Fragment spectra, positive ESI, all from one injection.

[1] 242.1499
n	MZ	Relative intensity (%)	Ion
1	84.0814	19	C5H10N+
2	99.0557	25	C4H7N2O+
3	112.0760	4
4	126.0915	6	C7H12NO+
5	127.0505	11	C5H7N2O2+
6	129.1022	3
7	155.1180	18	C8H15N2O+ (C3H5NO2 lost)
8	164.0708	3
9	182.1286	3
10	183.1129	100	C9H15N2O2+ (C2H5NO lost)
11	200.1394	55	C9H18N3O2+ (C2H2O lost)
12	206.0811	4
13	224.0917	6
14	242.1501	50	C11H20N3O3+ (precursor)
Interpretation: C11H20N3O3+; most likely C11H19N3O3 as [M+H]+. No structure assigned. Likely class: Carboxylic acids and derivatives. Elutes at 7.1 min.
Chance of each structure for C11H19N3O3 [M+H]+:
  CC(=O)NCCCCC1NC(=O)C(C)NC1=O (in silico) (15%)
  CCN1C(=O)NC(CCCCNC(C)=O)C1=O (4%)
  other (81%)

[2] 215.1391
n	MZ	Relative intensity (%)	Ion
1	70.0658	8	C4H8N+
2	84.9603	28
3	85.0403	8	C3H5N2O+
4	86.0970	43	C5H12N+
5	100.0761	32	C5H10NO+
6	116.0710	9	C5H10NO2+ (C5H9NO lost)
7	127.0866	22	C6H11N2O+ (C4H8O2 lost)
8	141.1022	65	C7H13N2O+ (C3H6O2 lost)
9	141.1385	27	C8H17N2+ (C2H2O3 lost)
10	144.0331	13
11	152.0707	18	C8H10NO2+ (C2H9NO lost)
12	156.9823	9
13	162.0438	40
14	169.1335	100	C9H17N2O+ (CH2O2 lost)
15	197.0919	20
16	197.1283	39	C10H17N2O2+ (H2O lost)
17	205.0497	32
18	215.1392	23	C10H19N2O3+ (precursor)
Interpretation: Composition C10H19N2O3+; not identified further. Elutes at 6.5 min.
Chance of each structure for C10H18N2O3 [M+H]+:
  3-butan-2-yl-6-(1-hydroxyethyl)piperazine-2,5-dione, CCC(C)C1NC(=O)C(C(C)O)NC1=O (in silico) (5%)
  CC(C)CC1NC(=O)C(C(C)O)NC1=O (5%)
  other (90%)

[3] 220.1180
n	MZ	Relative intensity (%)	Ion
1	72.0451	9	C3H6NO+
2	73.0291	4	C3H5O2+
3	85.0654	11	C5H9O+
4	90.0555	100	C3H8NO2+
5	95.0497	7	C6H7O+
6	98.0240	6	C4H4NO2+
7	103.0758	7	C5H11O2+
8	116.0344	18	C4H6NO3+
9	124.0760	17	C7H10NO+ (C2H8O4 lost)
10	136.0394	12
11	136.0618	17
12	142.0861	7	C7H12NO2+ (C2H6O3 lost)
13	174.0910	16
14	174.1133	4	C8H16NO3+ (CH2O2 lost)
15	184.0967	23	C9H14NO3+ (2 H2O lost)
16	202.0864	26
17	202.1072	35	C9H16NO4+ (H2O lost)
18	220.1181	46	C9H18NO5+ (precursor)
Interpretation: C9H17NO5, [M+H]+: pantothenic acid or an isomer (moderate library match). CC(C)(CO)C(O)C(=O)NCCC(=O)O. Compound class: Organic oxygen compounds > Organooxygen compounds. Elutes at 7.1 min.

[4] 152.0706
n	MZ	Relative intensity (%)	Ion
1	79.0549	3	C6H7+ (C2H3NO2 lost)
2	80.0499	3
3	82.0657	32	C5H8N+ (C3H2O2 lost)
4	83.0497	37	C5H7O+ (C3H3NO lost)
5	93.0703	3
6	95.0496	4	C6H7O+ (C2H3NO lost)
7	96.0449	3	C5H6NO+ (C3H4O lost)
8	106.0656	12	C7H8N+ (CH2O2 lost)
9	107.0495	16	C7H7O+ (CH3NO lost)
10	107.0857	6
11	109.0764	3
12	109.1015	5
13	110.0603	77	C6H8NO+ (C2H2O lost)
14	124.0760	8	C7H10NO+ (CO lost)
15	134.0601	46	C8H8NO+ (H2O lost)
16	135.0807	6
17	137.0833	3
18	152.0705	100	C8H10NO2+ (precursor)
Interpretation: Composition C8H10NO2+; not identified further. Elutes at 6.9 min.

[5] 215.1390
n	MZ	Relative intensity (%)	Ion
1	74.0607	20	C3H8NO+
2	85.0402	42	C3H5N2O+
3	85.0765	12	C4H9N2+
4	86.0969	69	C5H12N+
5	96.0448	8	C5H6NO+
6	101.0713	29	C4H9N2O+
7	113.0712	40	C5H9N2O+
8	126.1278	6	C8H16N+ (C2H3NO3 lost)
9	141.0658	70	C6H9N2O2+ (C4H10O lost)
10	141.1022	58	C7H13N2O+ (C3H6O2 lost)
11	141.1385	15	C8H17N2+ (C2H2O3 lost)
12	142.1226	9	C8H16NO+ (C2H3NO2 lost)
13	153.1022	8	C8H13N2O+ (C2H6O2 lost)
14	169.0761	11
15	169.1335	100	C9H17N2O+ (CH2O2 lost)
16	187.1441	27	C9H19N2O2+ (CO lost)
17	197.1284	55	C10H17N2O2+ (H2O lost)
18	215.1410	43	C10H19N2O3+ (precursor)
Interpretation: Composition C10H19N2O3+; not identified further. Elutes at 7.4 min.

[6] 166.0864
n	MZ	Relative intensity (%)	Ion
1	81.0705	13	C6H9+ (C3H3NO2 lost)
2	94.0656	22	C6H8N+ (C3H4O2 lost)
3	95.0861	15	C7H11+ (C2HNO2 lost)
4	98.0605	12	C5H8NO+ (C4H4O lost)
5	108.0448	25	C6H6NO+ (C3H6O lost)
6	109.0651	61	C7H9O+ (C2H3NO lost)
7	112.0396	18	C5H6NO2+ (C4H6 lost)
8	112.0760	22	C6H10NO+ (C3H2O lost)
9	122.0603	43	C7H8NO+ (C2H4O lost)
10	122.0967	12	C8H12N+ (CO2 lost)
11	124.0759	39	C7H10NO+ (C2H2O lost)
12	126.0552	100	C6H8NO2+ (C3H4 lost)
13	126.0914	15
14	127.0392	13
15	140.0706	79	C7H10NO2+ (C2H2 lost)
16	140.1069	16
17	150.0551	56	C8H8NO2+ (CH4 lost)
18	150.0911	19
Interpretation: Composition C9H12NO2+; not identified further. Elutes at 7.6 min.

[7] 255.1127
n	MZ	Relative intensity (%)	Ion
1	70.0658	8	C4H8N+
2	84.9602	1
3	112.1124	1
4	141.0656	1	C6H9N2O2+
5	154.0862	5
6	155.0899	7
7	158.1176	6
8	168.0679	2
9	169.0760	19	C11H9N2+ (C4H6O2 lost)
10	182.0839	2
11	195.0915	2	C13H11N2+ (C2H4O2 lost)
12	206.0838	7	C14H10N2+•
13	207.0918	6	C14H11N2+ (CH4O2 lost)
14	209.1077	6	C14H13N2+ (CH2O2 lost)
15	219.0918	32	C15H11N2+ (2 H2O lost)
16	237.1022	20	C15H13N2O+ (H2O lost)
17	237.1227	1
18	255.1124	100	C15H15N2O2+ (precursor)
Interpretation: Composition C15H15N2O2+; not identified further. Elutes at 7.9 min.

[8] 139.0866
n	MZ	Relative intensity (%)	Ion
1	94.0657	2
2	96.0686	5
3	108.0685	2
4	109.0763	43	C6H9N2+ (CH2O lost)
5	111.0079	2
6	111.0555	5	C5H7N2O+ (C2H4 lost)
7	121.0761	100	C7H9N2+ (H2O lost)
8	139.0865	69	C7H11N2O+ (precursor)
Interpretation: Composition C7H11N2O+; not identified further. Elutes at 7.5 min.

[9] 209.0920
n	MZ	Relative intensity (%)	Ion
1	70.0658	100	C4H8N+
2	84.0450	38	C4H6NO+
3	125.0711	9	C6H9N2O+ (C4H4O2 lost)
4	153.1022	2
5	181.0971	60	C9H13N2O2+ (CO lost)
6	185.9275	2
7	191.0809	2
8	191.1179	9
9	203.9383	7
10	209.0922	38	C10H13N2O3+ (precursor)
Interpretation: Composition C10H13N2O3+; not identified further. Likely class: Carboxylic acids and derivatives. Elutes at 7.0 min.
Chance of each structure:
  1,7-diazatricyclo[7.3.0.03,7]dodecane-2,6,8-trione, O=C1C2CCC(=O)N2C(=O)C2CCCN12 as [M+H]+ (21%)
  Cyclo(Pro-Glu), O=C(O)CCC1NC(=O)C2CCCN2C1=O as [M+H-H2O]+ (10%)
  PyroGlu-Pro, O=C1CCC(C(=O)N2CCCC2C(=O)O)N1 as [M+H-H2O]+ (6%)
  other (63%)

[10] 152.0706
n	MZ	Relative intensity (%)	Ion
1	92.0500	1
2	107.0495	1
3	110.0603	6	C6H8NO+ (C2H2O lost)
4	120.0446	17	C7H6NO+ (CH4O lost)
5	123.0681	1
6	124.0758	1
7	126.0551	1	C6H8NO2+ (C2H2 lost)
8	134.0601	33	C8H8NO+ (H2O lost)
9	152.0706	100	C8H10NO2+ (precursor)
Interpretation: Composition C8H10NO2+; not identified further. Elutes at 7.4 min.

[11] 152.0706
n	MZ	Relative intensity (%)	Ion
1	80.0500	2
2	81.0341	3
3	82.0657	47	C5H8N+ (C3H2O2 lost)
4	83.0497	60	C5H7O+ (C3H3NO lost)
5	110.0604	100	C6H8NO+ (C2H2O lost)
6	125.0598	2
7	152.0705	25	C8H10NO2+ (precursor)
Interpretation: Composition C8H10NO2+; not identified further. Likely class: Furans. Elutes at 6.4 min.

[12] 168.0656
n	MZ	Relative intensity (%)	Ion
1	70.0658	100	C4H8N+ (C4H2O3 lost)
2	82.0659	3
3	85.0292	3
4	86.0066	8
5	96.0813	6	C6H10N+ (C2O3 lost)
6	110.0606	7	C6H8NO+ (C2H2O2 lost)
7	111.0809	7
8	113.0350	5
9	124.0220	4
10	124.0396	3
11	124.0759	34	C7H10NO+ (CO2 lost)
12	125.0600	5	C7H9O2+ (HNCO lost)
13	128.0168	6
14	128.0710	4
15	134.0599	3
16	146.9817	6
17	152.0166	13
18	152.0706	31
Interpretation: C8H10NO3+; most likely C8H9NO3 as [M+H]+. No structure assigned. Elutes at 7.5 min.

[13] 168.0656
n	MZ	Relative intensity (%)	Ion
1	70.0659	2	C4H8N+ (C4H2O3 lost)
2	80.0502	2	C5H6N+ (C3H4O3 lost)
3	96.0449	7	C5H6NO+ (C3H4O2 lost)
4	98.0605	3	C5H8NO+ (C3H2O2 lost)
5	108.0448	10	C6H6NO+ (C2H4O2 lost)
6	110.0355	2
7	111.0319	3
8	111.0387	2
9	122.0603	5	C7H8NO+ (CH2O2 lost)
10	122.0797	3
11	123.0555	3
12	126.0552	40	C6H8NO2+ (C2H2O lost)
13	140.0706	2	C7H10NO2+ (CO lost)
14	150.0551	22	C8H8NO2+ (H2O lost)
15	150.0911	3
16	151.0502	6
17	153.0421	4	C7H7NO3+•
18	168.0656	100	C8H10NO3+ (precursor)
Interpretation: Composition C8H10NO3+; not identified further. Elutes at 6.6 min.

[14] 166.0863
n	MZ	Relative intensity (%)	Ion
1	106.0655	10	C7H8N+ (C2H4O2 lost)
2	107.0608	36
3	108.0446	3	C6H6NO+ (C3H6O lost)
4	110.0602	4	C6H8NO+ (C3H4O lost)
5	120.0443	4	C7H6NO+ (C2H6O lost)
6	120.0811	51	C8H10N+ (CH2O2 lost)
7	121.0648	4	C8H9O+ (CH3NO lost)
8	122.0604	10	C7H8NO+ (C2H4O lost)
9	124.0395	3	C6H6NO2+ (C3H6 lost)
10	124.0758	9	C7H10NO+ (C2H2O lost)
11	138.0549	9	C7H8NO2+ (C2H4 lost)
12	138.0918	10	C8H12NO+ (CO lost)
13	142.9672	10
14	148.0390	4
15	148.0757	20	C9H10NO+ (H2O lost)
16	148.1120	20
17	156.0294	6
18	166.0861	100	C9H12NO2+ (precursor)
Interpretation: Composition C9H12NO2+; not identified further. Possibly formed in the source. Elutes at 6.7 min.

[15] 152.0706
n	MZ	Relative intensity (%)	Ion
1	71.9410	10
2	81.0341	6	C5H5O+ (C3H5NO lost)
3	84.0450	11	C4H6NO+ (C4H4O lost)
4	84.0814	22
5	95.0498	6	C6H7O+ (C2H3NO lost)
6	95.0860	7
7	98.0605	9	C5H8NO+ (C3H2O lost)
8	108.0450	10	C6H6NO+ (C2H4O lost)
9	108.0812	21	C7H10N+ (CO2 lost)
10	109.1017	11
11	112.0397	100	C5H6NO2+ (C3H4 lost)
12	112.0761	11
13	123.0443	20	C7H7O2+ (CH3N lost)
14	126.0552	38	C6H8NO2+ (C2H2 lost)
15	126.0915	30
16	136.0394	50	C7H6NO2+ (CH4 lost)
17	136.0757	24
18	137.0432	7
Interpretation: Composition C8H10NO2+; not identified further. Elutes at 7.4 min.

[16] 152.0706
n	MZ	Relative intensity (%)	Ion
1	82.0657	16	C5H8N+ (C3H2O2 lost)
2	83.0498	9	C5H7O+ (C3H3NO lost)
3	83.0690	5
4	84.0450	20	C4H6NO+ (C4H4O lost)
5	84.0527	7
6	85.0531	6
7	98.0606	5	C5H8NO+ (C3H2O lost)
8	109.1015	8
9	110.0604	16	C6H8NO+ (C2H2O lost)
10	111.0637	8
11	112.0396	100	C5H6NO2+ (C3H4 lost)
12	112.0659	14
13	112.0760	5
14	125.9613	5
15	126.0551	9	C6H8NO2+ (C2H2 lost)
16	135.9452	5
17	136.0394	9	C7H6NO2+ (CH4 lost)
18	136.0756	6
Interpretation: Composition C8H10NO2+; not identified further. Elutes at 6.4 min.

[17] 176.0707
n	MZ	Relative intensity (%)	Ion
1	74.0607	3
2	102.0555	2
3	120.0812	2
4	125.0025	3
5	130.0653	100	C9H8N+ (CH2O2 lost)
6	146.0713	8
7	147.0791	20
8	148.0757	9	C9H10NO+ (CO lost)
9	158.0601	58	C10H8NO+ (H2O lost)
10	176.0702	81	C10H10NO2+ (precursor)
Interpretation: C10H10NO2+; most likely C10H9NO2 as [M+H]+. No structure assigned. Elutes at 6.6 min.

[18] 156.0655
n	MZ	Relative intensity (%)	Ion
1	70.0658	100	C4H8N+ (C3H2O3 lost)
2	75.9361	4
3	84.0450	4
4	93.9464	2
5	97.0081	6
6	98.0605	8	C5H8NO+ (C2H2O2 lost)
7	106.9922	3
8	111.9566	2
9	112.0397	4
10	112.0760	65	C6H10NO+ (CO2 lost)
11	114.9965	5
12	116.0347	3
13	116.0709	29
14	116.9622	3
15	125.0028	9
16	130.0652	14
17	134.9724	6
18	140.0705	6
Interpretation: C7H10NO3+; most likely C7H9NO3 as [M+H]+. No structure assigned. Elutes at 7.4 min.

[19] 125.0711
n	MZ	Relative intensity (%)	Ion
1	79.0185	2	C5H3O+ (CH6N2 lost)
2	79.0549	5
3	80.0502	1	C5H6N+ (CH3NO lost)
4	81.0706	1
5	83.0498	2	C5H7O+ (CH2N2 lost)
6	83.0609	6	C4H7N2+ (C2H2O lost)
7	84.0451	1	C4H6NO+ (C2H3N lost)
8	95.0495	1
9	97.0078	1
10	97.0290	3
11	97.0399	2	C4H5N2O+ (C2H4 lost)
12	97.0475	1
13	97.0659	3
14	97.0764	16	C5H9N2+ (CO lost)
15	107.0499	1
16	107.0607	4	C6H7N2+ (H2O lost)
17	107.0859	2
18	125.0711	100	C6H9N2O+ (precursor)
Interpretation: Composition C6H9N2O+; not identified further. Elutes at 6.8 min.

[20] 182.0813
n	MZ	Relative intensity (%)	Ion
1	70.0658	2
2	80.0500	3	C5H6N+
3	94.0656	2
4	108.0448	5	C6H6NO+ (C3H6O2 lost)
5	118.0654	2
6	122.0602	17	C7H8NO+ (C2H4O2 lost)
7	126.0552	3	C6H8NO2+ (C3H4O lost)
8	135.0679	3
9	136.0757	8	C8H10NO+ (CH2O2 lost)
10	138.0550	2
11	140.0706	6	C7H10NO2+ (C2H2O lost)
12	146.0600	26	C9H8NO+ (2 H2O lost)
13	154.0862	3	C8H12NO2+ (CO lost)
14	164.0339	4
15	164.0704	62	C9H10NO2+ (H2O lost)
16	164.1067	10
17	182.0812	100	C9H12NO3+ (precursor)
Interpretation: Composition C9H12NO3+; not identified further. Elutes at 7.8 min.

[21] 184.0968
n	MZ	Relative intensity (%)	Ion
1	84.0451	10	C4H6NO+
2	86.0606	9	C4H8NO+ (C5H6O2 lost)
3	95.0497	21	C6H7O+ (C3H7NO2 lost)
4	96.0448	11	C5H6NO+ (C4H8O2 lost)
5	96.0814	14	C6H10N+ (C3H4O3 lost)
6	110.0605	10	C6H8NO+ (C3H6O2 lost)
7	124.0396	23	C6H6NO2+ (C3H8O lost)
8	124.0759	100	C7H10NO+ (C2H4O2 lost)
9	138.0552	12	C7H8NO2+ (C2H6O lost)
10	138.0914	12	C8H12NO+ (CH2O2 lost)
11	142.0496	13	C6H8NO3+ (C3H6 lost)
12	142.0865	15	C7H12NO2+ (C2H2O lost)
13	142.1228	12
14	154.0865	19	C8H12NO2+ (CH2O lost)
15	166.0495	15
16	166.0862	36	C9H12NO2+ (H2O lost)
17	166.1588	13
18	184.0968	91	C9H14NO3+ (precursor)
Interpretation: Composition C9H14NO3+; not identified further. Elutes at 6.4 min.

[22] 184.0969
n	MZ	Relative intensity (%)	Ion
1	83.0862	12	C6H11+
2	86.0604	11	C4H8NO+ (C5H6O2 lost)
3	95.0498	18	C6H7O+ (C3H7NO2 lost)
4	96.0449	15	C5H6NO+ (C4H8O2 lost)
5	96.0811	13	C6H10N+ (C3H4O3 lost)
6	98.0603	7	C5H8NO+ (C4H6O2 lost)
7	110.0604	29	C6H8NO+ (C3H6O2 lost)
8	124.0394	19	C6H6NO2+ (C3H8O lost)
9	124.0759	85	C7H10NO+ (C2H4O2 lost)
10	138.0547	12	C7H8NO2+ (C2H6O lost)
11	138.0911	15	C8H12NO+ (CH2O2 lost)
12	142.0496	9	C6H8NO3+ (C3H6 lost)
13	142.0860	10	C7H12NO2+ (C2H2O lost)
14	142.1227	16
15	152.0706	7	C8H10NO2+ (CH4O lost)
16	166.0502	14
17	166.0862	29	C9H12NO2+ (H2O lost)
18	184.0965	100	C9H14NO3+ (precursor)
Interpretation: Composition C9H14NO3+; not identified further. Elutes at 6.9 min.
Chance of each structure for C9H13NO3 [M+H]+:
  2-(hex-5-ynoylamino)propanoic acid, C#CCCCC(=O)NC(C)C(=O)O (19%)
  other (81%)

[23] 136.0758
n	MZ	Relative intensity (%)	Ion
1	71.9301	2
2	72.9379	7
3	76.9336	4
4	80.0501	3	C5H6N+ (C3H4O lost)
5	90.9482	6
6	91.0547	36	C7H7+ (CH3NO lost)
7	94.9440	2
8	107.9508	3
9	108.0447	7	C6H6NO+ (C2H4 lost)
10	108.0813	2	C7H10N+ (CO lost)
11	108.9586	3
12	117.9597	3
13	118.0655	2	C8H8N+ (H2O lost)
14	119.0358	2
15	119.0489	2	C8H7O+ (NH3 lost)
16	125.9612	8
17	126.0553	5
18	136.0758	100	C8H10NO+ (precursor)
Interpretation: Composition C8H10NO+; not identified further. Elutes at 6.8 min.

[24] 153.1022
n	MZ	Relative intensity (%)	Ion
1	70.0658	2
2	107.0495	8	C7H7O+ (CH6N2 lost)
3	107.0608	4	C6H7N2+ (C2H6O lost)
4	110.0842	4
5	122.0840	4
6	123.0919	72	C7H11N2+ (CH2O lost)
7	125.0711	2
8	135.0444	3
9	135.0918	84	C8H11N2+ (H2O lost)
10	153.1022	100	C8H13N2O+ (precursor)
Interpretation: C8H13N2O+; most likely C8H12N2O as [M+H]+. No structure assigned. Elutes at 7.9 min.
Chance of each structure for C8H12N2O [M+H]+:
  2-(3,6-dimethylpyrazin-2-yl)ethanol, Cc1cnc(C)c(CCO)n1 (30%)
  2-(5,6-dimethylpyrazin-2-yl)ethanol, Cc1ncc(CCO)nc1C (7%)
  Cc1cnc(CCO)c(C)n1 (in silico) (6%)
  other (57%)

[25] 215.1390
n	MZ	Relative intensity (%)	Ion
1	74.0607	7	C3H8NO+
2	85.0402	6	C3H5N2O+
3	86.0969	36	C5H12N+
4	101.0713	4	C4H9N2O+
5	113.0712	8	C5H9N2O+
6	113.1076	7	C6H13N2+
7	114.0916	8	C6H12NO+
8	116.0708	5	C5H10NO2+ (C5H9NO lost)
9	126.1278	6	C8H16N+ (C2H3NO3 lost)
10	127.0867	4
11	141.1022	58	C7H13N2O+ (C3H6O2 lost)
12	141.1385	20	C8H17N2+ (C2H2O3 lost)
13	152.1069	3
14	153.1022	5	C8H13N2O+ (C2H6O2 lost)
15	169.1335	100	C9H17N2O+ (CH2O2 lost)
16	187.1441	7	C9H19N2O2+ (CO lost)
17	197.1284	41	C10H17N2O2+ (H2O lost)
18	215.1389	29	C10H19N2O3+ (precursor)
Interpretation: C10H19N2O3+; most likely C10H18N2O3 as [M+H]+. No structure assigned. Elutes at 6.9 min.
Chance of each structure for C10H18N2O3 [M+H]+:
  CC(C)CC1NC(=O)C(C(C)O)NC1=O (23%)
  3-butan-2-yl-6-(1-hydroxyethyl)piperazine-2,5-dione, CCC(C)C1NC(=O)C(C(C)O)NC1=O (in silico) (10%)
  CC(C)CC1NC(C(C)C(=O)O)NC1=O (3%)
  other (64%)

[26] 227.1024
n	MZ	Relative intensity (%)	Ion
1	70.0658	100	C4H8N+
2	84.0450	31	C4H6NO+
3	86.0970	4
4	125.0711	6	C6H9N2O+
5	153.1026	2
6	167.0805	2
7	181.0972	60	C9H13N2O2+ (CH2O2 lost)
8	185.9280	4
9	203.9384	10
10	208.9442	5
11	209.0922	86	C10H13N2O3+ (H2O lost)
12	227.1027	9	C10H15N2O4+ (precursor)
Interpretation: C10H15N2O4+; most likely C10H14N2O4 as [M+H]+. No structure assigned. Likely class: Carboxylic acids and derivatives. Elutes at 7.0 min.
Chance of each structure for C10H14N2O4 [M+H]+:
  Cyclo(Pro-Glu), O=C(O)CCC1NC(=O)C2CCCN2C1=O (58%)
  CC(C(=O)O)N1CC(=O)N2CCCC2C1=O (4%)
  other (38%)

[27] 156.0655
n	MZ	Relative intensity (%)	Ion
1	70.0293	14	C3H4NO+ (C4H6O2 lost)
2	70.0659	19	C4H8N+ (C3H2O3 lost)
3	75.9359	12
4	84.0451	26	C4H6NO+ (C3H4O2 lost)
5	86.0605	11	C4H8NO+ (C3H2O2 lost)
6	96.0448	17	C5H6NO+ (C2H4O2 lost)
7	97.0081	44
8	98.0605	100	C5H8NO+ (C2H2O2 lost)
9	106.9923	19
10	111.9688	19
11	112.0397	67	C5H6NO2+ (C2H4O lost)
12	112.0762	26	C6H10NO+ (CO2 lost)
13	116.0345	46	C4H6NO3+ (C3H4 lost)
14	116.0710	65
15	125.0028	78
16	130.0653	94
17	134.9722	20
18	140.0705	51
Interpretation: Composition C7H10NO3+; not identified further. Elutes at 7.0 min.

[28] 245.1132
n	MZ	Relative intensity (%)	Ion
1	70.0658	100	C4H8N+
2	74.0607	3
3	82.0658	5	C5H8N+
4	86.0606	4	C4H8NO+
5	88.0398	6	C3H6NO2+
6	96.0449	4
7	98.0605	3
8	112.0760	32	C6H10NO+
9	114.0553	12	C5H8NO2+
10	116.0709	16	C5H10NO2+
11	120.0810	3
12	128.0707	3
13	156.0654	2
14	200.0705	2
15	203.1027	7	C8H15N2O4+ (C2H2O lost)
16	227.0820	5
Interpretation: C10H17N2O5+; most likely C10H16N2O5 as [M+H]+. No structure assigned. Likely class: Carboxylic acids and derivatives. Elutes at 6.6 min.
Chance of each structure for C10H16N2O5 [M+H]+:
  CC(=O)N1CCCC1C(=O)NC(CO)C(=O)O (in silico) (9%)
  Prolylglutamic acid, O=C(O)CCC(NC(=O)C1CCCN1)C(=O)O (3%)
  other (88%)

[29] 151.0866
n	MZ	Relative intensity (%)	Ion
1	81.0704	2	C6H9+ (C2H2N2O lost)
2	95.0497	6	C6H7O+ (C2H4N2 lost)
3	95.0860	5	C7H11+ (CN2O lost)
4	105.0703	4
5	106.0654	2	C7H8N+ (CH3NO lost)
6	109.0651	3	C7H9O+ (CH2N2 lost)
7	109.0763	6	C6H9N2+ (C2H2O lost)
8	113.0350	4
9	121.0764	4	C7H9N2+ (CH2O lost)
10	123.0444	10
11	123.0819	3
12	123.0914	4	C7H11N2+ (CO lost)
13	125.0711	6	C6H9N2O+ (C2H2 lost)
14	125.9611	4
15	133.0288	6
16	133.0761	48	C8H9N2+ (H2O lost)
17	148.9770	4
18	151.0866	100	C8H11N2O+ (precursor)
Interpretation: Composition C8H11N2O+; not identified further. Elutes at 7.0 min.

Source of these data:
Sample origin: Streptomyces scabies
Instrument: Q Exactive
Study design: Streptomyces species, including clavulanic acid producers, were grown on solid media and extracted with methanol (M) or PBS. Extracts were compared by untargeted LC-MS/MS to link metabolites to biosynthetic gene clusters. Runs include overexpression and knockout strains versus wild type, several media, environmental samples, media controls and blanks.
This injection: genotype: knockout; extract: methanol; medium: YMS
Dataset: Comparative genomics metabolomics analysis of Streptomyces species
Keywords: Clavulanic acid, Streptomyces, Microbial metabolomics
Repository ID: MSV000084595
